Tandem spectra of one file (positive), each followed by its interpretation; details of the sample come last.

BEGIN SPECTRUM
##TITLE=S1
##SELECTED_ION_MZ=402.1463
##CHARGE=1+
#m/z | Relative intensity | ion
72.081 | 0.01 | 
92.049 | 0.04 | 
120.044 | 0.73 | 
121.047 | 0.04 | 
177.065 | 0.02 | 
209.127 | 0.02 | 
237.068 | 0.05 | 
265.099 | 1.00 | C13H17N2O2S+ (C7H7NO2 lost)
266.102 | 0.15 | 
267.098 | 0.03 | 
END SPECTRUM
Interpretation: Likely formula C20H23N3O4S ([M+H]+, ion C20H24N3O4S+). RT 8.2 min.

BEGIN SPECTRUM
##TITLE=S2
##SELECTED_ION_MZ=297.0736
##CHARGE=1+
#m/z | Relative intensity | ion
123.007 | 0.04 | 
128.061 | 0.05 | 
140.061 | 0.10 | 
168.056 | 0.06 | 
180.004 | 0.05 | 
224.045 | 0.06 | 
225.053 | 0.07 | C14H9O3+ (C3H4O2 lost)
253.048 | 0.04 | C15H9O4+ (C2H4O lost)
282.051 | 0.24 | 
297.074 | 1.00 | C17H13O5+ (precursor)
END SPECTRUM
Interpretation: Likely formula C17H12O5 ([M+H]+, ion C17H13O5+). Likely class: Flavonoids. RT 8.2 min.

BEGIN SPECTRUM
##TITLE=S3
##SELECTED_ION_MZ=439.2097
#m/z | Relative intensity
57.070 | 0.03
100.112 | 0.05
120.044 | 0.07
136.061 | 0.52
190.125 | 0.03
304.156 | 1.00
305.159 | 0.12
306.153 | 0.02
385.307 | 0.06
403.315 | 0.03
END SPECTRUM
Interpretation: Unassigned. RT 8.2 min.

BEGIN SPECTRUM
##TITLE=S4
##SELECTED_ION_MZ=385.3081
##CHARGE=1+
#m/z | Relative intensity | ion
81.069 | 0.18 | C6H9+
93.069 | 0.20 | C7H9+
95.086 | 0.30 | C7H11+
105.070 | 0.22 | C8H9+
107.085 | 0.16 | C8H11+
121.102 | 0.18 | C9H13+
133.100 | 0.22 | C10H13+
145.099 | 0.15 | C11H13+
159.116 | 0.20 | C12H15+
385.308 | 1.00 | C26H41O2+ (precursor)
END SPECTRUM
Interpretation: Composition C26H41O2+; not identified further. RT 8.2 min.

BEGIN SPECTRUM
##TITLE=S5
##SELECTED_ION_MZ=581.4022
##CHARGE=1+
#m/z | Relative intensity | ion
85.028 | 0.12 | C4H5O2+
100.112 | 0.10 | 
133.101 | 0.14 | C10H13+
159.116 | 0.13 | C12H15+
213.163 | 0.10 | C16H21+
255.209 | 0.13 | C19H27+
383.329 | 1.00 | C27H43O+ (C6H14O7 lost)
384.332 | 0.22 | 
401.339 | 0.77 | C27H45O2+ (C6H12O6 lost)
402.343 | 0.17 | 
END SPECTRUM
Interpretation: Composition C33H57O8+; not identified further. Likely class: Steroids and steroid derivatives. RT 8.2 min.

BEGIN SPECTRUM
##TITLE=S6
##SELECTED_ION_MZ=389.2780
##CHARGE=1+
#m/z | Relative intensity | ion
100.112 | 0.05 | C6H14N+
104.049 | 0.03 | C7H6N+
120.044 | 0.03 | 
130.158 | 0.04 | C8H20N+
132.044 | 0.49 | C8H6NO+
156.138 | 0.09 | C9H18NO+
214.123 | 0.08 | C14H16NO+ (C9H21NO2 lost)
232.119 | 0.04 | 
371.266 | 0.04 | C23H35N2O2+ (H2O lost)
389.278 | 1.00 | C23H37N2O3+ (precursor)
END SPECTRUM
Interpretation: Best ion formula, uncertain: C23H37N2O3+. RT 8.2 min.

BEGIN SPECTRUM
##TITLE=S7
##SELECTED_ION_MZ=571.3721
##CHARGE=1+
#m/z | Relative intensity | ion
120.044 | 1.00 | 
121.047 | 0.06 | 
398.304 | 0.31 | C26H40NO2+ (C7H11NO4 lost)
399.308 | 0.07 | 
416.315 | 0.25 | C26H42NO3+ (C7H9NO3 lost)
417.318 | 0.05 | 
434.325 | 0.15 | C26H44NO4+ (C7H7NO2 lost)
535.352 | 0.04 | 
553.363 | 0.04 | 
571.372 | 0.07 | C33H51N2O6+ (precursor)
END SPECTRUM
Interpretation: Likely formula C33H50N2O6 ([M+H]+, ion C33H51N2O6+). Likely class: Steroids and steroid derivatives. RT 8.2 min.

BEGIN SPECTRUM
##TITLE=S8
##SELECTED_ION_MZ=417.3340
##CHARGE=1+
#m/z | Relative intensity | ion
95.085 | 0.15 | C7H11+
105.070 | 0.14 | C8H9+
109.101 | 0.20 | C8H13+
127.111 | 0.29 | C8H15O+
145.101 | 0.19 | C11H13+
363.303 | 0.31 | C27H39+ (3 H2O lost)
381.313 | 0.95 | C27H41O+ (2 H2O lost)
382.317 | 0.20 | 
399.325 | 0.25 | C27H43O2+ (H2O lost)
417.335 | 1.00 | C27H45O3+ (precursor)
END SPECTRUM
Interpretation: Composition C27H45O3+; not identified further. RT 8.3 min.

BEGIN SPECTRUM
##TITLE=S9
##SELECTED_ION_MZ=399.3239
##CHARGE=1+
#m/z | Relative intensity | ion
95.085 | 0.13 | C7H11+
105.070 | 0.14 | C8H9+
119.085 | 0.12 | C9H11+
145.100 | 0.21 | C11H13+
159.116 | 0.12 | C12H15+
253.195 | 0.12 | C19H25+ (C8H18O2 lost)
363.303 | 0.51 | C27H39+ (2 H2O lost)
381.313 | 1.00 | C27H41O+ (H2O lost)
382.317 | 0.20 | 
399.325 | 0.39 | C27H43O2+ (precursor)
END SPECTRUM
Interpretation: Composition C27H43O2+; not identified further. Possibly an in-source product of S8. RT 8.3 min.

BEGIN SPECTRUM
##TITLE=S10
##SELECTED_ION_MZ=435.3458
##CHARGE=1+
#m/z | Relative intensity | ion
119.086 | 0.06 | C9H11+
125.023 | 0.39 | C6H5O3+
128.106 | 0.20 | 
159.116 | 0.08 | C12H15+
271.205 | 0.08 | 
382.309 | 1.00 | 
383.312 | 0.16 | 
399.324 | 0.08 | C27H43O2+ (2 H2O lost)
400.320 | 0.32 | 
418.332 | 0.08 | 
END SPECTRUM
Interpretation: Composition C27H47O4+; not identified further. Likely class: Steroids and steroid derivatives. RT 8.4 min.

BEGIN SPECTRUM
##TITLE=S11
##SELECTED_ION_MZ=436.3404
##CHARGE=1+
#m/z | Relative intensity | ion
105.069 | 0.05 | C8H9+
119.085 | 0.05 | C9H11+
125.023 | 0.06 | C6H5O3+
128.106 | 0.17 | C7H14NO+
382.309 | 1.00 | C26H40NO+ (3 H2O lost)
383.312 | 0.23 | 
400.319 | 0.48 | C26H42NO2+ (2 H2O lost)
401.322 | 0.10 | 
418.331 | 0.18 | C26H44NO3+ (H2O lost)
436.341 | 0.20 | C26H46NO4+ (precursor)
END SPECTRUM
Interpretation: Likely formula C26H45NO4 ([M+H]+, ion C26H46NO4+). RT 8.4 min.

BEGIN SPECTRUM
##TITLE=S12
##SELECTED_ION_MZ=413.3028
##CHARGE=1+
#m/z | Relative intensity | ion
120.044 | 0.03 | 
131.085 | 0.03 | C10H11+
133.100 | 0.03 | C10H13+
143.085 | 0.02 | C11H11+
145.100 | 0.04 | C11H13+
157.100 | 0.08 | C12H13+
171.116 | 0.05 | C13H15+
213.162 | 0.11 | C16H21+
296.164 | 0.04 | 
413.303 | 1.00 | C27H41O3+ (precursor)
END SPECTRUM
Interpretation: Composition C27H41O3+; not identified further. RT 8.5 min.

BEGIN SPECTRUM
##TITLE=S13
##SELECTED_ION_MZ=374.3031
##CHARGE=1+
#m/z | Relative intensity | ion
95.085 | 0.12 | C7H11+
100.075 | 0.14 | C5H10NO+
105.069 | 0.16 | C8H9+
107.084 | 0.12 | C8H11+
121.101 | 0.11 | C9H13+
133.100 | 0.15 | C10H13+
167.028 | 0.14 | 
339.266 | 0.28 | C24H35O+ (H2O + NH3 lost)
356.293 | 1.00 | C24H38NO+ (H2O lost)
357.297 | 0.14 | 
END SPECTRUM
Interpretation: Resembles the [M+H-H2O]+ spectrum of ChenoDeoxyCholic acid (CC(CCC(=O)O)C1CCC2C3C(O)CC4CC(O)CCC4(C)C3CCC12C, m/z 375.2894); the precursor differs by +HN -O. 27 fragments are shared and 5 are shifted. That gives C24H40NO2+. Suggests O replaced by NH (such as acid to amide). The formula is firmer than the structure. RT 8.5 min.

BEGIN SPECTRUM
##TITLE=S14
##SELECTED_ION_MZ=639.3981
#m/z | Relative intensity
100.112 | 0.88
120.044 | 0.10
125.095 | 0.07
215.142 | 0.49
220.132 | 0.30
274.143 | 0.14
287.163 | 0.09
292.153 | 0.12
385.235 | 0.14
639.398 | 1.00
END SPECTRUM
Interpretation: No confident match or formula. RT 8.5 min.

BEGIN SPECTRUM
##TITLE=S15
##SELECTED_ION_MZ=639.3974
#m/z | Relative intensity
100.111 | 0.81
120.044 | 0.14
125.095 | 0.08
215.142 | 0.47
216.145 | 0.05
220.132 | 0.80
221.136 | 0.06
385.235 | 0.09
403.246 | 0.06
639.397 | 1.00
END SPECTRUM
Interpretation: No annotation. RT 8.5 min.

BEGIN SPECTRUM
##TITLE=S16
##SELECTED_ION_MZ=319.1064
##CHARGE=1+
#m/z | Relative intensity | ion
107.049 | 0.04 | C7H7O+
140.049 | 0.45 | C10H6N+ (C9H9NO3 lost)
167.060 | 1.00 | C11H7N2+ (C8H8O3 lost)
168.063 | 0.08 | 
185.070 | 0.41 | C11H9N2O+ (C8H6O2 lost)
195.054 | 0.03 | 
213.065 | 0.15 | C12H9N2O2+ (C7H6O lost)
273.101 | 0.08 | C18H13N2O+ (CH2O2 lost)
301.095 | 0.04 | 
319.106 | 0.58 | C19H15N2O3+ (precursor)
END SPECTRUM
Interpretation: Likely formula C19H14N2O3 ([M+H]+, ion C19H15N2O3+). RT 8.5 min.

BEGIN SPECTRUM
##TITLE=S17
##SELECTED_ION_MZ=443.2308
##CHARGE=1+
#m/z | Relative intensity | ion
81.071 | 0.02 | 
83.086 | 0.01 | 
100.113 | 0.01 | 
120.043 | 0.05 | 
121.048 | 0.01 | 
133.063 | 0.01 | 
399.169 | 0.39 | C25H23N2O3+ (C3H8 lost)
400.172 | 0.07 | 
413.194 | 0.02 | 
443.230 | 1.00 | C28H31N2O3+ (precursor)
END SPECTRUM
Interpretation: Composition C28H31N2O3+; not identified further. RT 8.6 min.

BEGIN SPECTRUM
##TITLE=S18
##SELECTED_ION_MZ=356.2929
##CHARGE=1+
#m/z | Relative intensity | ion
93.069 | 0.11 | C7H9+
95.085 | 0.11 | C7H11+
105.069 | 0.15 | C8H9+
107.085 | 0.13 | C8H11+
109.101 | 0.10 | C8H13+
119.085 | 0.15 | C9H11+
133.100 | 0.11 | C10H13+
321.256 | 0.12 | C24H33+ (H2O + NH3 lost)
339.266 | 0.38 | C24H35O+ (NH3 lost)
356.293 | 1.00 | C24H38NO+ (precursor)
END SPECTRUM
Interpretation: Composition C24H38NO+; not identified further. Likely class: Steroids and steroid derivatives. RT 8.6 min.

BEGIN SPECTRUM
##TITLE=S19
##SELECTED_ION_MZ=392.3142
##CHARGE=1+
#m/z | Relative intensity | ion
93.069 | 0.05 | 
95.085 | 0.05 | C7H11+
105.069 | 0.05 | C8H9+
107.085 | 0.07 | C8H11+
119.085 | 0.05 | 
321.256 | 0.07 | C24H33+ (H9NO3 lost)
339.266 | 0.21 | C24H35O+ (2 H2O + NH3 lost)
340.270 | 0.05 | 
356.293 | 1.00 | C24H38NO+ (2 H2O lost)
357.296 | 0.25 | 
END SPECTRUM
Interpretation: Level 3: related to the [M+H]+ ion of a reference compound, CC(CCC(=O)O)C1CCC2C3CCC4C(O)C(O)CCC4(C)C3CCC12C, with +HN -O (-0.9840 Da). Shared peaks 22, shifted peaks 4. Formula C24H41NO3, [M+H]+. The formula is firmer than the structure. RT 8.6 min.

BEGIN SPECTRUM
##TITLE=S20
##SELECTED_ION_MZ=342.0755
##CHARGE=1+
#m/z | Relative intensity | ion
122.999 | 0.02 | C7H4Cl+
158.975 | 1.00 | C7H5Cl2+ (C8H13N3O2 lost)
159.980 | 0.04 | 
160.972 | 0.41 | 
186.969 | 0.02 | C8H5Cl2O+ (C7H13N3O lost)
204.981 | 0.03 | C8H7Cl2O2+ (C7H11N3 lost)
206.978 | 0.01 | 
342.075 | 0.62 | C15H18Cl2N3O2+ (precursor)
END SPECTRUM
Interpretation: Propiconazole, C15H17Cl2N3O2, [M+H]+, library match (level 2). SMILES c1(Cl)ccc(C2(Cn3cncn3)OCC(CCC)O2)c(Cl)c1 Regioisomers cannot be ruled out by MS2. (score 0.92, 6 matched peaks). RT 8.6 min.

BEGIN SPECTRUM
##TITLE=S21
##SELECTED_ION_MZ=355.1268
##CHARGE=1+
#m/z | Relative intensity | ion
92.051 | 0.02 | 
93.056 | 0.08 | 
103.017 | 0.07 | 
120.044 | 0.27 | 
135.043 | 0.12 | C8H7O2+
152.070 | 0.97 | C8H10NO2+
153.073 | 0.04 | 
162.054 | 1.00 | C9H8NO2+ (C10H11NO3 lost)
163.051 | 0.16 | 
355.127 | 0.47 | C19H19N2O5+ (precursor)
END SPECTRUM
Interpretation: Likely formula C19H18N2O5 ([M+H]+, ion C19H19N2O5+). RT 8.7 min.
Possible structures for C19H18N2O5 [M+H]+ (probability): COC(=O)c1ccc(NC(=O)CCc2ccc3c(c2)NC(=O)CO3)cc1, p=0.18 | COC(=O)c1ccc(N=CN(C(C)=O)c2ccc(C(=O)OC)cc2)cc1, p=0.07 | not listed, p=0.75

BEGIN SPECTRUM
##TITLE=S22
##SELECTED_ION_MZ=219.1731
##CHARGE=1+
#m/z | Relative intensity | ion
91.054 | 0.13 | C7H7+ (C8H16O lost)
115.055 | 0.03 | C9H7+ (C6H16O lost)
121.099 | 0.05 | 
133.101 | 0.03 | C10H13+ (C5H10O lost)
134.957 | 0.03 | 
175.151 | 0.04 | 
187.113 | 0.04 | 
196.954 | 0.03 | 
203.142 | 0.23 | C14H19O+ (CH4 lost)
219.173 | 1.00 | C15H23O+ (precursor)
END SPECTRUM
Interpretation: Likely formula C15H22O ([M+H]+, ion C15H23O+). RT 8.8 min.

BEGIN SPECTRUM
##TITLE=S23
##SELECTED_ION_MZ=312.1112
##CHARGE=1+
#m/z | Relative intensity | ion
140.049 | 0.45 | C10H6N+ (C10H8N2O lost)
141.053 | 0.03 | 
167.059 | 1.00 | C11H7N2+ (C9H7NO lost)
168.062 | 0.09 | 
185.070 | 0.44 | C11H9N2O+ (C9H5N lost)
186.073 | 0.04 | 
195.054 | 0.07 | C12H7N2O+ (C8H7N lost)
213.065 | 0.30 | 
214.069 | 0.02 | 
312.111 | 0.48 | C20H14N3O+ (precursor)
END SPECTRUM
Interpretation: Likely formula C20H13N3O ([M+H]+, ion C20H14N3O+). RT 8.8 min.
Possible structures for C20H13N3O [M+H]+ (probability): (1H-Indol-3-yl)(9H-pyrido[3,4-b]indol-1-yl)methanone, O=C(c1c[nH]c2ccccc12)c1nccc2c1[nH]c1ccccc12, p=0.50 | Marinoquinoline F, O=C(c1c[nH]c2ccccc12)c1nc2ccccc2c2cc[nH]c12, p=0.12 | not listed, p=0.38

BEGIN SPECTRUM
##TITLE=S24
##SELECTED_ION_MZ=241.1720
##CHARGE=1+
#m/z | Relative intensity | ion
55.054 | 0.05 | C4H7+ (C9H18N2S lost)
59.990 | 0.02 | CH2NS+ (C12H23N lost)
77.016 | 0.05 | 
83.085 | 0.18 | C6H11+ (piece *C1CCCCC1)
100.111 | 0.71 | C6H14N+ (piece *NC1CCCCC1)
101.114 | 0.03 | 
142.068 | 0.03 | 
159.094 | 0.13 | C7H15N2S+ (piece *NC(=S)NC1CCCCC1)
241.171 | 1.00 | C13H25N2S+ (precursor)
END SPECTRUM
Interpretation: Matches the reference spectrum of N,N'-Dicyclohexylthiourea. Formula C13H24N2S, ion [M+H]+, structure S=C(NC1CCCCC1)NC1CCCCC1. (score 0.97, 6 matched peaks). RT 8.8 min.

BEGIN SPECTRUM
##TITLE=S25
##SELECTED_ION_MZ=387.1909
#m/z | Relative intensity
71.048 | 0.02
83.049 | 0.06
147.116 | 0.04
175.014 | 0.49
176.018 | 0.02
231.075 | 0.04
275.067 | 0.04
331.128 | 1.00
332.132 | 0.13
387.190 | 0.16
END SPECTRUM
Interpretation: Unknown. RT 8.8 min.

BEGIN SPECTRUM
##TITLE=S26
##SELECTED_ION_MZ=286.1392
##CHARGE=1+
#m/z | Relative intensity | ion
83.060 | 0.09 | C4H7N2+
88.021 | 1.00 | C3H6NS+ (C10H18N2S lost)
115.032 | 0.21 | C4H7N2S+ (C9H17NS lost)
115.962 | 0.10 | C3H2NS2+ (C10H22N2 lost)
159.004 | 0.43 | C5H7N2S2+ (C8H17N lost)
167.992 | 0.08 | 
196.024 | 0.35 | 
204.061 | 0.40 | C7H14N3S2+ (C6H10 lost)
241.081 | 0.38 | C11H17N2S2+ (C2H7N lost)
286.139 | 0.31 | C13H24N3S2+ (precursor)
END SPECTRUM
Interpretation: Likely formula C13H23N3S2 ([M+H]+, ion C13H24N3S2+). RT 8.9 min.
Possible structures for C13H23N3S2 [M+H]+ (probability): CN(C)C(=S)C(=NC1CCCCC1)C(=S)N(C)C (in silico), p=0.19 | not listed, p=0.81

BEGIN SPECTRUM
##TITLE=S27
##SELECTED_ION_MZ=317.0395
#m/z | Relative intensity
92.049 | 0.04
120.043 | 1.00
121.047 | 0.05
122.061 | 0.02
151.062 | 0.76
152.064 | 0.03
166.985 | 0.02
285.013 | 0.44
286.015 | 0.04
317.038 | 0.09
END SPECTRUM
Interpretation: No annotation. RT 9.0 min.

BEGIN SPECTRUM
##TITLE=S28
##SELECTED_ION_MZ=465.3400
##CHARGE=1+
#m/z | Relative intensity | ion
57.033 | 0.09 | C3H5O+
59.049 | 0.04 | C3H7O+
99.080 | 0.25 | C6H11O+
115.075 | 0.15 | C6H11O2+
117.090 | 0.11 | C6H13O2+
120.043 | 0.05 | 
157.122 | 1.00 | C9H17O2+
158.125 | 0.06 | 
175.131 | 0.05 | C9H19O3+
215.162 | 0.07 | C12H23O3+
END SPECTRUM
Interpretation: Composition C24H49O8+; not identified further. RT 9.0 min.

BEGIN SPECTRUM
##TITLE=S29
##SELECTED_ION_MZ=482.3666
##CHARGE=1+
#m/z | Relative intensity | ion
57.033 | 0.07 | C3H5O+
99.080 | 0.21 | C6H11O+
115.074 | 0.06 | C6H11O2+
117.090 | 0.09 | C6H13O2+
157.121 | 1.00 | C9H17O2+
158.125 | 0.06 | 
175.131 | 0.06 | C9H19O3+
215.162 | 0.16 | C12H23O3+
465.340 | 0.09 | C24H49O8+ (NH3 lost)
466.343 | 0.04 | 
END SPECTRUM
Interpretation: Likely formula C24H48O8 ([M+NH4]+, ion C24H52NO8+). RT 9.0 min.
Possible structures for C24H48O8 [M+NH4]+ (probability): C=CCOCC(C)OCC(C)OCC(C)OCC(C)OCC(C)OCC(C)OCC(C)O (in silico), p=0.16 | 1,5,9,13,17,21,25,29-octaoxacyclodotriacontane, C1COCCCOCCCOCCCOCCCOCCCOCCCOCCCOC1, p=0.05 | CCC(C)(C)C(=O)OCCCOCCCOCCCOCCCOCCCOCCCO, p=0.05 | not listed, p=0.74

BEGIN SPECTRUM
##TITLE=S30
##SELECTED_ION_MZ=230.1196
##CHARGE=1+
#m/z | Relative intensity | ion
57.070 | 0.05 | C4H9+ (C7H11NO2S lost)
59.990 | 0.04 | 
116.052 | 1.00 | C5H10NS+ (C6H10O2 lost)
117.056 | 0.02 | 
117.996 | 0.02 | 
118.049 | 0.01 | 
172.115 | 0.35 | C9H18NS+ (C2H2O2 lost)
173.118 | 0.02 | 
174.058 | 0.18 | C7H12NO2S+ (C4H8 lost)
230.120 | 0.98 | C11H20NO2S+ (precursor)
END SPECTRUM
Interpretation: C11H20NO2S+ fits the precursor and fragments; [M+H]+ of C11H19NO2S. Structure not assigned. RT 9.0 min.

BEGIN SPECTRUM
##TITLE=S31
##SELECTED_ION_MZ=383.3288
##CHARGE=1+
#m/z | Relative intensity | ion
81.070 | 0.32 | C6H9+
95.085 | 0.31 | C7H11+
105.069 | 0.35 | C8H9+
109.101 | 0.30 | C8H13+
133.100 | 0.42 | C10H13+
147.116 | 0.24 | C11H15+
157.101 | 0.27 | C12H13+
159.117 | 0.41 | C12H15+
365.318 | 0.64 | C27H41+ (H2O lost)
383.330 | 1.00 | C27H43O+ (precursor)
END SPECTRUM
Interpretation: Composition C27H43O+; not identified further. RT 9.1 min.

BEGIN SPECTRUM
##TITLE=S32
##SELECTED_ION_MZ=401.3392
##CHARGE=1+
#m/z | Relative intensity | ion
81.069 | 0.29 | C6H9+
105.070 | 0.24 | C8H9+
133.100 | 0.30 | C10H13+
145.100 | 0.26 | C11H13+
147.116 | 0.30 | C11H15+
159.116 | 0.34 | C12H15+
255.211 | 0.34 | C19H27+ (C8H18O2 lost)
273.220 | 0.47 | C19H29O+ (C8H16O lost)
383.329 | 1.00 | C27H43O+ (H2O lost)
401.339 | 0.67 | C27H45O2+ (precursor)
END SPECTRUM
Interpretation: Composition C27H45O2+; not identified further. Likely class: Steroids and steroid derivatives. RT 9.1 min.

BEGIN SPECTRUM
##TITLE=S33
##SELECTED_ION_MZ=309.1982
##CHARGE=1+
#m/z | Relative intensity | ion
57.070 | 0.08 | C4H9+
81.070 | 0.08 | C6H9+
91.053 | 0.07 | C7H7+
99.080 | 0.05 | C6H11O+
116.053 | 0.13 | C5H10NS+ (C12H19NO lost)
121.065 | 0.14 | C8H9O+ (C9H20N2S lost)
130.158 | 1.00 | C8H20N+ (C9H9NOS lost)
172.114 | 0.17 | C9H18NS+ (C8H11NO lost)
210.145 | 0.08 | 
309.200 | 0.06 | C17H29N2OS+ (precursor)
END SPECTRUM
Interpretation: Likely formula C17H28N2OS ([M+H]+, ion C17H29N2OS+). RT 9.1 min.

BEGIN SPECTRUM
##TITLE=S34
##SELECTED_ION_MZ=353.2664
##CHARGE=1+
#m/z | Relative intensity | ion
81.070 | 0.26 | C6H9+
93.070 | 0.18 | C7H9+
95.085 | 0.21 | C7H11+
121.101 | 0.11 | C9H13+
123.116 | 0.12 | C9H15+
135.116 | 0.10 | C10H15+
243.210 | 0.17 | C18H27+ (C3H10O4 lost)
261.220 | 1.00 | C18H29O+ (C3H8O3 lost)
262.224 | 0.11 | 
353.266 | 0.13 | C21H37O4+ (precursor)
END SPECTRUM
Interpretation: Lipid MG 18:3 (C21H36O4, [M+H]+); chains and positions are not fixed. RT 9.1 min.

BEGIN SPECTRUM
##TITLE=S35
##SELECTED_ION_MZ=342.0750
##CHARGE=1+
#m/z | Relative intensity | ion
69.070 | 0.07 | 
116.069 | 0.03 | 
122.999 | 0.03 | C7H4Cl+
158.975 | 1.00 | C7H5Cl2+ (C8H13N3O2 lost)
159.980 | 0.03 | 
160.972 | 0.39 | 
172.954 | 0.03 | C7H3Cl2O+ (C8H15N3O lost)
186.970 | 0.03 | C8H5Cl2O+ (C7H13N3O lost)
204.982 | 0.03 | 
342.076 | 0.52 | C15H18Cl2N3O2+ (precursor)
END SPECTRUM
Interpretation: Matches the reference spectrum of Propiconazole. Formula C15H17Cl2N3O2, ion [M+H]+, structure CCCC1COC(Cn2cncn2)(c2ccc(Cl)cc2Cl)O1. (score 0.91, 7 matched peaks). RT 9.1 min.

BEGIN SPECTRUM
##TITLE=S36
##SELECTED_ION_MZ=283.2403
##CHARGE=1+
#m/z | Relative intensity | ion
81.070 | 0.08 | C6H9+
91.053 | 0.18 | C7H7+ (C14H24 lost)
93.070 | 0.07 | C7H9+ (C14H22 lost)
105.069 | 0.18 | C8H9+ (C13H22 lost)
107.085 | 0.12 | C8H11+ (C13H20 lost)
119.085 | 0.12 | C9H11+ (C12H20 lost)
131.085 | 0.10 | C10H11+ (C11H20 lost)
173.131 | 0.18 | C13H17+ (C8H14 lost)
175.148 | 0.15 | C13H19+ (C8H12 lost)
283.240 | 1.00 | C21H31+ (precursor)
END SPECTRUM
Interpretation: Composition C21H31+; not identified further. RT 9.2 min.
Possible structures for C21H34O2 [M+H-2H2O]+ (probability): C=CC1CCC2C3C(O)CC4CC(O)CCC4(C)C3CCC12C, p=0.15 | C=CC1CCC2C3CCC4CC(O)CCC4(C)C3CC(O)C12C, p=0.09 | not listed, p=0.76

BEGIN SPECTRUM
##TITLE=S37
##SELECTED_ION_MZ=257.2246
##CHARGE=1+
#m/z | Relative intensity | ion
91.054 | 0.28 | C7H7+ (C12H22 lost)
93.069 | 0.23 | C7H9+ (C12H20 lost)
95.085 | 0.41 | C7H11+ (C12H18 lost)
105.069 | 0.32 | C8H9+ (C11H20 lost)
109.101 | 0.25 | C8H13+ (C11H16 lost)
135.117 | 0.22 | C10H15+ (C9H14 lost)
147.116 | 0.42 | C11H15+ (C8H14 lost)
161.132 | 0.43 | C12H17+ (C7H12 lost)
175.147 | 0.32 | C13H19+ (C6H10 lost)
257.224 | 1.00 | C19H29+ (precursor)
END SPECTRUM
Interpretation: Composition C19H29+; not identified further. Likely class: Steroids and steroid derivatives. RT 9.2 min.
Possible structures (probability): Androstane-3,17-diol, CC12CCC3C(CCC4CC(O)CCC43C)C1CCC2O as [M+H-2H2O]+, p=0.17 | CC12CCCC1C1CC=C3CC(O)CCC3(C)C1CC2 as [M+H-H2O]+, p=0.09 | CC12CCCC=C1CCC1C2CCC2(C)C(O)CCC12 as [M+H-H2O]+, p=0.09 | not listed, p=0.65

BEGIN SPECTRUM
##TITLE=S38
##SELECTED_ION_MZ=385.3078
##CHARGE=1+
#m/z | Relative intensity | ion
93.070 | 0.08 | C7H9+
95.085 | 0.07 | C7H11+
105.069 | 0.08 | C8H9+
119.085 | 0.07 | C9H11+
145.101 | 0.16 | C11H13+
159.116 | 0.09 | C12H15+
239.178 | 0.07 | C18H23+ (C8H18O2 lost)
367.297 | 1.00 | C26H39O+ (H2O lost)
368.301 | 0.24 | 
385.308 | 0.07 | C26H41O2+ (precursor)
END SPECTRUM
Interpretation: Composition C26H41O2+; not identified further. Likely class: Steroids and steroid derivatives. RT 9.2 min.

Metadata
MS platform: ESI-qQTOF Impact II
Medium: A1 medium
Run type: medium control
Study: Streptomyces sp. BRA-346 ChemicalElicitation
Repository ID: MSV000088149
